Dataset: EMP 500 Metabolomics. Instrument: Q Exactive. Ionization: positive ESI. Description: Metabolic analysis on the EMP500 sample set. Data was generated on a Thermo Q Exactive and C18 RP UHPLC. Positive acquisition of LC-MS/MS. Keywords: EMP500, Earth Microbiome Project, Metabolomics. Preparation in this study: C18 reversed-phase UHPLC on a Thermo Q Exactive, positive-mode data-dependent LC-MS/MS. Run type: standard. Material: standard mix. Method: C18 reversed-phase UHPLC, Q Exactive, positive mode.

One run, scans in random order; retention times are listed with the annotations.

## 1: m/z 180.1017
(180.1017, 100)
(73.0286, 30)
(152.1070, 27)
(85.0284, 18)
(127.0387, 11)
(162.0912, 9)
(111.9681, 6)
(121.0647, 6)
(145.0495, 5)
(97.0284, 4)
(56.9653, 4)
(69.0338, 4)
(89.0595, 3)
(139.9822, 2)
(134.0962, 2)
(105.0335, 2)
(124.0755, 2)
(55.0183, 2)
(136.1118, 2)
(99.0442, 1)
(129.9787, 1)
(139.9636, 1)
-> Level 4: C10H13NO2 | [M+H]+. RT = 1.6 min.
Fragment ions: 180.1017 C10H14NO2+ (precursor) | 162.0912 C10H12NO+ loss of H2O | 152.1070 C9H14NO+ loss of CO | 136.1118 C9H14N+ loss of CO2 | 134.0962 C9H12N+ loss of CH2O2 | 124.0755 C7H10NO+ loss of C3H4O | 121.0647 C8H9O+ loss of C2H5NO | 105.0335 C7H5O+ loss of C3H9NO | 97.0284 C5H5O2+ loss of C5H9N | 85.0284 C4H5O2+ loss of C6H9N | 73.0286 C3H5O2+ | 69.0338 C4H5O+ | 55.0183 C3H3O+

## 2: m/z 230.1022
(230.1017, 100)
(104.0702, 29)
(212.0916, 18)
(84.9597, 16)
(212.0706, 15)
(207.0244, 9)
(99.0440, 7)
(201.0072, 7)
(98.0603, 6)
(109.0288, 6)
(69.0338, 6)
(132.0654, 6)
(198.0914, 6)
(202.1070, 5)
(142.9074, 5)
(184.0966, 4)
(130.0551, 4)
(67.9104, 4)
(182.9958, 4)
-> The ion is C10H16NO5+. RT = 1.4 min.
Fragment ions: 230.1017 C10H16NO5+ (precursor) | 212.0916 C10H14NO4+ loss of H2O | 202.1070 C9H16NO4+ loss of CO | 184.0966 C9H14NO3+ loss of CH2O2 | 132.0654 C5H10NO3+ loss of C5H6O2 | 109.0288 C6H5O2+ | 104.0702 C4H10NO2+ | 99.0440 C5H7O2+ | 98.0603 C5H8NO+ | 69.0338 C4H5O+

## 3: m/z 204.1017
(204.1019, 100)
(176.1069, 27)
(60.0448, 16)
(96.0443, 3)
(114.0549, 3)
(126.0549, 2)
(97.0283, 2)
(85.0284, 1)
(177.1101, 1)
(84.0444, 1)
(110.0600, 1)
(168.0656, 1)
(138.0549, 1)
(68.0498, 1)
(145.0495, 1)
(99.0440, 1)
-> The ion is C12H14NO2+. RT = 0.9 min.
Fragment ions: 204.1019 C12H14NO2+ (precursor) | 176.1069 C11H14NO+ loss of CO | 126.0549 C6H8NO2+ loss of C6H6 | 114.0549 C5H8NO2+ loss of C7H6 | 97.0283 C5H5O2+ | 96.0443 C5H6NO+ | 85.0284 C4H5O2+ | 84.0444 C4H6NO+ | 60.0448 C2H6NO+

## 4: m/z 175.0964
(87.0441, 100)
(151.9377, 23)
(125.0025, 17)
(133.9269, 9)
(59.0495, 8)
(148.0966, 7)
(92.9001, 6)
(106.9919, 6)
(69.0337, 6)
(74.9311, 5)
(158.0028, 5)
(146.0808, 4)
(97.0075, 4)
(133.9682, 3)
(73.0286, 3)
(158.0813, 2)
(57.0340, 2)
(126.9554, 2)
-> The ion is C8H15O4+. Possibly formed in the source. RT = 0.7 min.
Fragment ions: 87.0441 C4H7O2+ loss of C4H8O2 | 69.0337 C4H5O+ | 59.0495 C3H7O+

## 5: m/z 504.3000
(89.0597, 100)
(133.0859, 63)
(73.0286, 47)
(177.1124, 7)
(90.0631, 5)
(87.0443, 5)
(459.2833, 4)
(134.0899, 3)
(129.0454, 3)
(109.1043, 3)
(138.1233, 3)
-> Ion C21H46NO12+, likely [M+NH4]+ of C21H42O12; structure open. Class: Carboxylic acids and derivatives. RT = 1.9 min.
Fragment ions: 177.1124 C8H17O4+ | 89.0597 C4H9O2+ | 87.0443 C4H7O2+ | 73.0286 C3H5O2+

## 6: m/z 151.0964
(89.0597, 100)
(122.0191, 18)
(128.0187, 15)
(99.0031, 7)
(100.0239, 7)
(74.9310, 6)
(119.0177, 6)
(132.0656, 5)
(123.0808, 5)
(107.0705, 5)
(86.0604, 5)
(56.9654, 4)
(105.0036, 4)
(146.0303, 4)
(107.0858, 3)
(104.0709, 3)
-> Ion C6H15O4+, likely [M+H]+ of C6H14O4; structure open. RT = 1.4 min.
Candidates for C6H14O4 [M+H]+, with the chance of each: 56% Triethylene glycol, OCCOCCOCCO | 44% none of these
Fragment ions: 107.0705 C4H11O3+ loss of C2H4O | 89.0597 C4H9O2+ loss of C2H6O2

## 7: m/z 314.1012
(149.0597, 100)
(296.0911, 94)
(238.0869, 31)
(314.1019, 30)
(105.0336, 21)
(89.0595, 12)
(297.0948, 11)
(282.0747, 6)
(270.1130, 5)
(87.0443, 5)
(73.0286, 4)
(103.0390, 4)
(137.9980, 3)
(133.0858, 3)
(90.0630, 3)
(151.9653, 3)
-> Ion C17H16NO5+, likely [M+H]+ of C17H15NO5; structure open. RT = 1.5 min.
Fragment ions: 314.1019 C17H16NO5+ (precursor) | 296.0911 C17H14NO4+ loss of H2O | 270.1130 C16H16NO3+ loss of CO2 | 238.0869 C15H12NO2+ loss of C2H4O3 | 149.0597 C9H9O2+ | 105.0336 C7H5O+ | 87.0443 C4H7O2+

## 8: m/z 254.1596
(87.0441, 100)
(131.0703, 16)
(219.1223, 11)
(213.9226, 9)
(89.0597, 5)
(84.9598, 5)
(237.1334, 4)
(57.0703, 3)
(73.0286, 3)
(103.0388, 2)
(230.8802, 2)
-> Ion C10H24NO6+, likely [M+NH4]+ of C10H20O6; structure open. RT = 0.7 min.
Candidates for C10H20O6 [M+NH4]+, with the chance of each: 15% O=CCOCCOCCOCCOCCO | 3% 2-[2-[2-(2-hydroxyethoxy)ethoxy]ethoxy]ethyl acetate, CC(=O)OCCOCCOCCOCCO (in silico) | 82% none of these
Fragment ions: 237.1334 C10H21O6+ loss of NH3 | 219.1223 C10H19O5+ loss of H2O + NH3 | 131.0703 C6H11O3+ | 89.0597 C4H9O2+ | 87.0441 C4H7O2+

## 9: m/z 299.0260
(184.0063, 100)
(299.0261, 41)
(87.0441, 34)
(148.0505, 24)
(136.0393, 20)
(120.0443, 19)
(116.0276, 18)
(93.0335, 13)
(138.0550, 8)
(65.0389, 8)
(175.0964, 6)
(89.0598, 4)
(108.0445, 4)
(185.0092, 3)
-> Ion C10H11N4O3S2+, likely [M+H]+ of C10H10N4O3S2; structure open. Class: Benzene and substituted derivatives. RT = 2.1 min.
Candidates for C10H10N4O3S2 [M+H]+, with the chance of each: 22% Cc1nnc(NS(=O)(=O)c2ccc(NC=O)cc2)s1 (in silico) | 78% none of these
Fragment ions: 299.0261 C10H11N4O3S2+ (precursor) | 184.0063 C7H6NO3S+ | 148.0505 C7H6N3O+ | 138.0550 C7H8NO2+ | 136.0393 C7H6NO2+ | 120.0443 C7H6NO+ | 116.0276 C3H6N3S+ | 93.0335 C6H5O+ | 87.0441 C4H7O2+ | 65.0389 C5H5+

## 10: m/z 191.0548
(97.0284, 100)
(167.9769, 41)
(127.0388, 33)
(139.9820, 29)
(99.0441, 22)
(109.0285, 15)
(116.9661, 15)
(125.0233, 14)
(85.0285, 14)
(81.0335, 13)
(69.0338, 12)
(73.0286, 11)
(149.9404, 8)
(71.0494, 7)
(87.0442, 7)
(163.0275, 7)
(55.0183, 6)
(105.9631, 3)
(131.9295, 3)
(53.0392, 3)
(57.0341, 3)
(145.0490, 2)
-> The ion is C7H11O6+. RT = 0.8 min.
Fragment ions: 127.0388 C6H7O3+ loss of CH2O2 + H2O | 125.0233 C6H5O3+ loss of CH6O3 | 109.0285 C6H5O2+ loss of CH6O4 | 99.0441 C5H7O2+ loss of C2H4O4 | 97.0284 C5H5O2+ loss of C2H6O4 | 87.0442 C4H7O2+ | 85.0285 C4H5O2+ | 81.0335 C5H5O+ | 73.0286 C3H5O2+ | 71.0494 C4H7O+ | 69.0338 C4H5O+ | 55.0183 C3H3O+

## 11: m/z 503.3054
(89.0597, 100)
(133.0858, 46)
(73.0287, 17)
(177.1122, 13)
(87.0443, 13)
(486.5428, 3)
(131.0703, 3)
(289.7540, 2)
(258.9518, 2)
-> undecaethylene glycol, C22H46O12, [M+H]+, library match (level 2). SMILES C(COCCOCCO)OCCOCCOCCOCCOCCOCCOCCOCCO. (Organooxygen compounds). RT = 1.7 min.
Fragment ions: 177.1122 C8H17O4+ | 131.0703 C6H11O3+ | 89.0597 C4H9O2+ | 87.0443 C4H7O2+

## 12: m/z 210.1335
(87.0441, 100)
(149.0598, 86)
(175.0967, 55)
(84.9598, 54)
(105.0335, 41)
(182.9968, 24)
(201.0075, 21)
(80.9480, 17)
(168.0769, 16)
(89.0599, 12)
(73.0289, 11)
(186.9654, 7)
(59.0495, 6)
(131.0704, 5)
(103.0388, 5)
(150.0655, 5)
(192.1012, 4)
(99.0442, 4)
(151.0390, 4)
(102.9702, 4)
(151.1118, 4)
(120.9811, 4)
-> Ion C8H20NO5+, likely [M+NH4]+ of C8H16O5; structure open. RT = 1.1 min.
Candidates for C8H16O5 [M+NH4]+, with the chance of each: 9% 2-[2-[2-(2-hydroxyethoxy)ethoxy]ethoxy]acetaldehyde, O=CCOCCOCCOCCO | 9% 2-(2-hydroxyethoxy)ethyl 4-hydroxybutanoate, O=C(CCCO)OCCOCCO | 82% none of these
Fragment ions: 175.0967 C8H15O4+ loss of H2O + NH3 | 131.0704 C6H11O3+ loss of C2H9NO2 | 105.0335 C7H5O+ | 103.0388 C4H7O3+ | 99.0442 C5H7O2+ | 89.0599 C4H9O2+ | 87.0441 C4H7O2+ | 73.0289 C3H5O2+ | 59.0495 C3H7O+

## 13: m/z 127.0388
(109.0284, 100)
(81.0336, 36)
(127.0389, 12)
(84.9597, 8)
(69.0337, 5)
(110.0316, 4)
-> The ion is C6H7O3+. RT = 1.1 min.
Fragment ions: 127.0389 C6H7O3+ (precursor) | 109.0284 C6H5O2+ loss of H2O | 81.0336 C5H5O+ loss of CH2O2 | 69.0337 C4H5O+ loss of C2H2O2

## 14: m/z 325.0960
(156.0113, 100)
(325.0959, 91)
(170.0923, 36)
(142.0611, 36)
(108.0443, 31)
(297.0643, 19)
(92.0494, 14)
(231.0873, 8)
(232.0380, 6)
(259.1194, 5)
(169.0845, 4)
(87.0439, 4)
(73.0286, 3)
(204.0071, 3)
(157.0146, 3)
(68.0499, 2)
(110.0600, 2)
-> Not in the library, but it fragments like sulfacytine (CCn1ccc(NS(=O)(=O)c2ccc(N)cc2)nc1=O) offset by +30.0106 = +CH2O. Formula C13H16N4O4S, [M+H]+. The scaffold is a hypothesis. RT = 2.9 min.
Fragment ions: 325.0959 C13H17N4O4S+ (precursor) | 170.0923 C7H12N3O2+ | 156.0113 C6H6NO2S+ | 142.0611 C5H8N3O2+ | 110.0600 C6H8NO+ | 108.0443 C6H6NO+ | 92.0494 C6H6N+ | 68.0499 C4H6N+

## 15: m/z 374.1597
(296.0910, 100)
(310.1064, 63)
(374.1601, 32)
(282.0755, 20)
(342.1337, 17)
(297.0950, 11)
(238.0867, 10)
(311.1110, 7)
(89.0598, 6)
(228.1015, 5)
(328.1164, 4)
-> Ion C20H24NO6+, likely [M+H]+ of C20H23NO6; structure open. RT = 2.2 min.
Fragment ions: 374.1601 C20H24NO6+ (precursor) | 342.1337 C19H20NO5+ loss of CH4O | 310.1064 C18H16NO4+ loss of C2H8O2 | 296.0910 C17H14NO4+ loss of C3H10O2 | 238.0867 C15H12NO2+ | 228.1015 C14H14NO2+ | 89.0598 C4H9O2+

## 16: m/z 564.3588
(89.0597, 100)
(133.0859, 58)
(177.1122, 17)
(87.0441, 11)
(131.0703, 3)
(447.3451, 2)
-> Level 3: C24H50O13 | [M+NH4]+ | dodecaethylene glycol or isomer | C(COCCOCCOCCOCCOCCOCCO)OCCOCCOCCOCCOCCO. Belongs to Organooxygen compounds. RT = 2.1 min.
Fragment ions: 177.1122 C8H17O4+ | 131.0703 C6H11O3+ | 89.0597 C4H9O2+ | 87.0441 C4H7O2+

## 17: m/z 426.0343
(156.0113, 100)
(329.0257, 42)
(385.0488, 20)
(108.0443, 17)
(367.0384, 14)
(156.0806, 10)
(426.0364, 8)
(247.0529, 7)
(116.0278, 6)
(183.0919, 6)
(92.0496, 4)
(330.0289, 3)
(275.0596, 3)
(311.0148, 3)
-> Ion C15H16N5O4S3+, likely [M+H]+ of C15H15N5O4S3; structure open. Class: Benzene and substituted derivatives. RT = 2.6 min.
Candidates for C15H15N5O4S3 [M+H]+, with the chance of each: 22% Cc1nnc(NS(=O)(=O)c2ccc(NS(=O)(=O)c3ccc(N)cc3)cc2)s1 (in silico) | 78% none of these
Fragment ions: 426.0364 C15H16N5O4S3+ (precursor) | 329.0257 C10H11N5O4S2+• | 247.0529 C12H11N2O2S+ | 156.0806 C11H10N+ | 156.0113 C6H6NO2S+ | 116.0278 C3H6N3S+ | 108.0443 C6H6NO+

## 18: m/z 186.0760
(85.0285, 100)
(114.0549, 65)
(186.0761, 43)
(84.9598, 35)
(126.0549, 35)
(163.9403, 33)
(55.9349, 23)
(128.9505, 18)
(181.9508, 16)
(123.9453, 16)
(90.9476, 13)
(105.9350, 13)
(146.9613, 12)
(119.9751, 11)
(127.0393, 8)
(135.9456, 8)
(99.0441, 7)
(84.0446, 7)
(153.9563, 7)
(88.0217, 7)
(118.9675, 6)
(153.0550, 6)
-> The ion is C8H12NO4+. RT = 1.1 min.
Fragment ions: 186.0761 C8H12NO4+ (precursor) | 127.0393 C6H7O3+ loss of C2H5NO | 126.0549 C6H8NO2+ loss of C2H4O2 | 114.0549 C5H8NO2+ loss of C3H4O2 | 99.0441 C5H7O2+ loss of C3H5NO2 | 85.0285 C4H5O2+ | 84.0446 C4H6NO+

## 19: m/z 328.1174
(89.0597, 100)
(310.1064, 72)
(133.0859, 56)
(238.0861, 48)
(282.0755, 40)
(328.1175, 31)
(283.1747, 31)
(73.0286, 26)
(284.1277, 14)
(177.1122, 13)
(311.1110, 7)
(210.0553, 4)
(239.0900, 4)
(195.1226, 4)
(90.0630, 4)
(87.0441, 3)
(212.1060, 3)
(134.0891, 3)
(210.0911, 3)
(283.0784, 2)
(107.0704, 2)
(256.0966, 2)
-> Ion C18H18NO5+, likely [M+H]+ of C18H17NO5; structure open. RT = 1.8 min.
Fragment ions: 328.1175 C18H18NO5+ (precursor) | 310.1064 C18H16NO4+ loss of H2O | 284.1277 C17H18NO3+ loss of CO2 | 282.0755 C16H12NO4+ loss of C2H6O | 238.0861 C15H12NO2+ loss of C3H6O3 | 210.0553 C13H8NO2+ | 73.0286 C3H5O2+
